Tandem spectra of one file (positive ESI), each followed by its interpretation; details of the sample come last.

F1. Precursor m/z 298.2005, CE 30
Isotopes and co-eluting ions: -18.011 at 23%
50.9391, Intensität 11 / 57.0705, Intensität 23 = C4H9+ / 58.0660, Intensität 100 = C3H8N+ / 59.0498, Intensität 16 = C3H7O+ / 61.0406, Intensität 13 / 69.0707, Intensität 13 = C5H9+ / 81.0714, Intensität 14 / 83.0862, Intensität 17 = C6H11+ / 95.0863, Intensität 18 = C7H11+ / 97.0654, Intensität 17 = C6H9O+ / 109.1014, Intensität 18 = C8H13+ / 121.1011, Intensität 16 = C9H13+ / 123.0804, Intensität 24 = C8H11O+ / 133.1011, Intensität 18 = C10H13+ / 157.8611, Intensität 12
ID: Ion formula C16H28NO4+; adduct and structure open. Confidence 1.00. It comes off at 752 s.

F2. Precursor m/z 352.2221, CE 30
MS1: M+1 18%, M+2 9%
72.8971, Intensität 6 / 97.0654, Intensität 9 = C6H9O+ / 101.0598, Intensität 33 = C5H9O2+ / 123.1179, Intensität 7 = C9H15+ / 179.0062, Intensität 6 / 235.1339, Intensität 100 = C14H19O3+ / 236.1369, Intensität 8 / 264.1613, Intensität 14 = C15H22NO3+
ID: Level 4: C18H29N3O4 | [M+H]+. It comes off at 751 s.

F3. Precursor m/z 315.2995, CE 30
57.0709, Intensität 6 = C4H9+ / 59.0321, Intensität 1 / 60.0818, Intensität 1 / 61.0112, Intensität 2 / 69.0701, Intensität 2 / 71.0864, Intensität 4 = C5H11+ / 75.0271, Intensität 2 / 81.0707, Intensität 1 / 83.0862, Intensität 2 / 85.0288, Intensität 11 = C4H5O2+ / 95.0168, Intensität 2 / 102.0924, Intensität 1 / 107.0859, Intensität 1 / 109.1014, Intensität 1 / 117.0737, Intensität 2 / 123.1166, Intensität 1 / 127.0759, Intensität 1 / 135.1176, Intensität 2 / 145.0497, Intensität 2 / 155.1426, Intensität 1 / 158.1549, Intensität 100 = C9H20NO+ / 159.1576, Intensität 3 / 221.1547, Intensität 1 / 235.1693, Intensität 1 / 257.1767, Intensität 1 / 271.1884, Intensität 2
ID: Ion formula C18H39N2O2+; adduct and structure open. Confidence 0.98. It comes off at 767 s.

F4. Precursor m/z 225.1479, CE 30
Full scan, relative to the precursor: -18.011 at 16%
57.0710, Intensität 100 = C4H9+ / 58.0659, Intensität 5 / 69.0707, Intensität 4 = C5H9+ / 71.0863, Intensität 4 / 81.0707, Intensität 9 = C6H9+ / 83.0862, Intensität 5 = C6H11+ / 85.0653, Intensität 4 = C5H9O+ / 93.0699, Intensität 3 / 95.0863, Intensität 10 = C7H11+ / 97.1017, Intensität 6 = C7H13+ / 100.1121, Intensität 4 / 105.0338, Intensität 4 / 107.0859, Intensität 9 = C8H11+ / 109.1014, Intensität 6 = C8H13+ / 110.0971, Intensität 3 / 119.0853, Intensität 4 = C9H11+ / 121.1011, Intensität 8 = C9H13+ / 123.1166, Intensität 6 = C9H15+ / 124.1125, Intensität 3 / 133.1011, Intensität 3 / 137.0949, Intensität 3 / 139.0195, Intensität 3 / 147.1161, Intensität 6 / 149.0232, Intensität 3 / 149.1320, Intensität 4 / 150.0273, Intensität 3 / 161.1316, Intensität 4 / 163.1484, Intensität 9 = C12H19+ / 165.0546, Intensität 7 / 179.1425, Intensität 5 / 180.1749, Intensität 54 / 189.1638, Intensität 7 / 190.1597, Intensität 4 / 197.0965, Intensität 4 / 207.1746, Intensität 16 / 208.1684, Intensität 3
ID: Ion C13H21O3+, likely [M+H]+ of C13H20O3; structure open. Confidence 0.91. It comes off at 764 s.

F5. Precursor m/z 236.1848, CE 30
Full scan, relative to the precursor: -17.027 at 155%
57.0709, Intensität 18 = C4H9+ / 59.0502, Intensität 100 = C3H7O+ / 68.8962, Intensität 2 / 69.0707, Intensität 2 / 69.9557, Intensität 2 / 72.0318, Intensität 3 / 79.0550, Intensität 2 / 85.0720, Intensität 2 / 86.0971, Intensität 11 / 87.0451, Intensität 19 = C4H7O2+ / 95.0863, Intensität 5 = C7H11+ / 109.1014, Intensität 2 / 113.0602, Intensität 2 / 115.1128, Intensität 11 = C7H15O+ / 121.1011, Intensität 3 / 123.0804, Intensität 2 / 133.1011, Intensität 3 / 137.0964, Intensität 2 / 141.0008, Intensität 4 / 147.1753, Intensität 2 / 149.0594, Intensität 3 / 159.0662, Intensität 3 / 161.0967, Intensität 2 / 163.1129, Intensität 2 / 173.1546, Intensität 2 / 175.1116, Intensität 4 / 176.1137, Intensität 2 / 177.1289, Intensität 4 / 179.1061, Intensität 6 / 190.1224, Intensität 2 / 191.1434, Intensität 4 / 214.0768, Intensität 2 / 218.0773, Intensität 2 / 219.0484, Intensität 23 / 219.1749, Intensität 4 / 223.0635, Intensität 2
ID: Ion formula C11H26NO4+; adduct and structure open. This ion alone may not settle the call. Confidence 0.97. It comes off at 796 s.

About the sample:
Organism or sample type: Homo sapiens
MS platform: Agilent 6545 QTOF
Sample: material: breast cancer cells; strain: MDA-MB-231; extract: 80% methanol; genotype: control (empty vector); chromatography: Reversed phase; Agilent InfityLab Poroshell 120 SB-C18 (100 x 2.1mm, 2.7um)
Title: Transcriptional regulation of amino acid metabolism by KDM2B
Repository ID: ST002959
